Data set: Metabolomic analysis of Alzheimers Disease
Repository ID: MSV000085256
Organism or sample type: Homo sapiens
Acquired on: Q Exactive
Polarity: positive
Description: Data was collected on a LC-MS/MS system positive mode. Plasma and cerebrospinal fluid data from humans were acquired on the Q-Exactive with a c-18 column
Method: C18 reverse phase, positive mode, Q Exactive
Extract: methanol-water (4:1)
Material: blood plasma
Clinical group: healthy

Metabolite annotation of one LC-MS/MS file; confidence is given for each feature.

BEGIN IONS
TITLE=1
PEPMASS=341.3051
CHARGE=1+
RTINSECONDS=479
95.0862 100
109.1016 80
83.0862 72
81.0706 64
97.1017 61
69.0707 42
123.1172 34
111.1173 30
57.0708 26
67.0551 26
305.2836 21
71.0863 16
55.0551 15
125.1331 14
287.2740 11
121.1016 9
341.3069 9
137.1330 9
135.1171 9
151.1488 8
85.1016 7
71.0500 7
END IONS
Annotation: Ion formula C21H41O3+; adduct and structure open.
Chance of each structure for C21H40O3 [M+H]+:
  (2-heptadec-8-enyl-1,3-dioxolan-4-yl)methanol, CCCCCCCCC=CCCCCCCCC1OCC(CO)O1 (0.14)
  other (0.86)
Annotated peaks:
  341.3069 C21H41O3+ (precursor)
  287.2740 C21H35+ (3 H2O lost)
  151.1488 C11H19+ (C10H22O3 lost)
  137.1330 C10H17+
  135.1171 C10H15+
  125.1331 C9H17+
  123.1172 C9H15+
  121.1016 C9H13+
  111.1173 C8H15+
  109.1016 C8H13+
  97.1017 C7H13+
  95.0862 C7H11+
  85.1016 C6H13+
  83.0862 C6H11+
  81.0706 C6H9+
  71.0863 C5H11+
  71.0500 C4H7O+
  69.0707 C5H9+
  67.0551 C5H7+
  57.0708 C4H9+
  55.0551 C4H7+

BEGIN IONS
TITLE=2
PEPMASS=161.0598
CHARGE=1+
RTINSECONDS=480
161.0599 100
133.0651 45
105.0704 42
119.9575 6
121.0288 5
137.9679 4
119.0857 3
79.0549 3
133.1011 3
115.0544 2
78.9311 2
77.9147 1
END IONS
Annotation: Ion formula C10H9O2+; adduct and structure open. Likely class: Benzofurans.
Annotated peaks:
  161.0599 C10H9O2+ (precursor)
  133.0651 C9H9O+ (CO lost)
  121.0288 C7H5O2+ (C3H4 lost)
  115.0544 C9H7+ (CH2O2 lost)
  105.0704 C8H9+ (C2O2 lost)
  79.0549 C6H7+ (C4H2O2 lost)

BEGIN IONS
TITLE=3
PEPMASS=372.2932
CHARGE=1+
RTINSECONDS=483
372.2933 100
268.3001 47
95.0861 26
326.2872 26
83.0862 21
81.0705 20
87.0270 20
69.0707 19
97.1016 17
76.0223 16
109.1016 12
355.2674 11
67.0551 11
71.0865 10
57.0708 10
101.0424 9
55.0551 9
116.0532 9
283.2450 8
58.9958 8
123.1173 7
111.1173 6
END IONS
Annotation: Ion C21H42NO2S+, likely [M+H]+ of C21H41NO2S; structure open.
Chance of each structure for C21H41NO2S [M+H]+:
  CCCCCCCCCCCCCCCCCC1NC(C(=O)O)CS1 (in silico) (0.20)
  other (0.80)
Annotated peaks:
  372.2933 C21H42NO2S+ (precursor)
  355.2674 C21H39O2S+ (NH3 lost)
  268.3001 C18H38N+ (C3H4O2S lost)
  123.1173 C9H15+
  116.0532 C5H10NS+
  111.1173 C8H15+
  109.1016 C8H13+
  101.0424 C5H9S+
  97.1016 C7H13+
  95.0861 C7H11+
  87.0270 C4H7S+
  83.0862 C6H11+
  81.0705 C6H9+
  76.0223 C2H6NS+
  71.0865 C5H11+
  69.0707 C5H9+
  67.0551 C5H7+
  58.9958 C2H3S+
  57.0708 C4H9+
  55.0551 C4H7+

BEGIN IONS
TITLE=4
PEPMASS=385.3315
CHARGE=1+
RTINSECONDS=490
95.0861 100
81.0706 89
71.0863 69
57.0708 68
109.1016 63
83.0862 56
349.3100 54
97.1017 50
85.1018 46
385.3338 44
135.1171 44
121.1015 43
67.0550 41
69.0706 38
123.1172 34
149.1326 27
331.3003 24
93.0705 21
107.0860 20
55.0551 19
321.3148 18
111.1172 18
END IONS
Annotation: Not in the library, but it fragments like FA 22:1 offset by +46.0055 = +CH2O2. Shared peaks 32, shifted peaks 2. That gives C23H44O4 ([M+H]+). The formula is firmer than the structure.
Annotated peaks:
  385.3338 C23H45O4+ (precursor)
  149.1326 C11H17+
  135.1171 C10H15+
  123.1172 C9H15+
  121.1015 C9H13+
  111.1172 C8H15+
  109.1016 C8H13+
  107.0860 C8H11+
  97.1017 C7H13+
  95.0861 C7H11+
  93.0705 C7H9+
  85.1018 C6H13+
  83.0862 C6H11+
  81.0706 C6H9+
  71.0863 C5H11+
  69.0706 C5H9+
  67.0550 C5H7+
  57.0708 C4H9+
  55.0551 C4H7+

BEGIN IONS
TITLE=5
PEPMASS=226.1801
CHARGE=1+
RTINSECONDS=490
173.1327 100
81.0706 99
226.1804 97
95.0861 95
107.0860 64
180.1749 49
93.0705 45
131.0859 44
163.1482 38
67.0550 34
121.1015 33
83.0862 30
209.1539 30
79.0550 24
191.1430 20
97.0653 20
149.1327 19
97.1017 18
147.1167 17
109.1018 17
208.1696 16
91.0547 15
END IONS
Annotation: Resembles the [M+H-H2O]+ spectrum of Brassylic acid (O=C(O)CCCCCCCCCCCC(=O)O, m/z 227.1642); the precursor differs by +HN -O. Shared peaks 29, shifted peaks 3. That gives C13H24NO2+. Probably O replaced by NH (such as acid to amide); the site is not known. Treat the relationship as a lead only.
Annotated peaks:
  226.1804 C13H24NO2+ (precursor)
  209.1539 C13H21O2+ (NH3 lost)
  208.1696 C13H22NO+ (H2O lost)
  191.1430 C13H19O+ (H2O + NH3 lost)
  180.1749 C12H22N+ (CH2O2 lost)
  173.1327 C13H17+ (2 H2O + NH3 lost)
  163.1482 C12H19+ (CH5NO2 lost)
  149.1327 C11H17+ (C2H7NO2 lost)
  147.1167 C11H15+ (C2H9NO2 lost)
  131.0859 C10H11+ (C3H13NO2 lost)
  121.1015 C9H13+ (C4H11NO2 lost)
  109.1018 C8H13+ (C5H11NO2 lost)
  107.0860 C8H11+ (C5H13NO2 lost)
  97.1017 C7H13+ (C6H11NO2 lost)
  97.0653 C6H9O+ (C7H15NO lost)
  95.0861 C7H11+ (C6H13NO2 lost)
  93.0705 C7H9+ (C6H15NO2 lost)
  91.0547 C7H7+ (C6H17NO2 lost)
  83.0862 C6H11+ (C7H13NO2 lost)
  81.0706 C6H9+ (C7H15NO2 lost)
  79.0550 C6H7+ (C7H17NO2 lost)
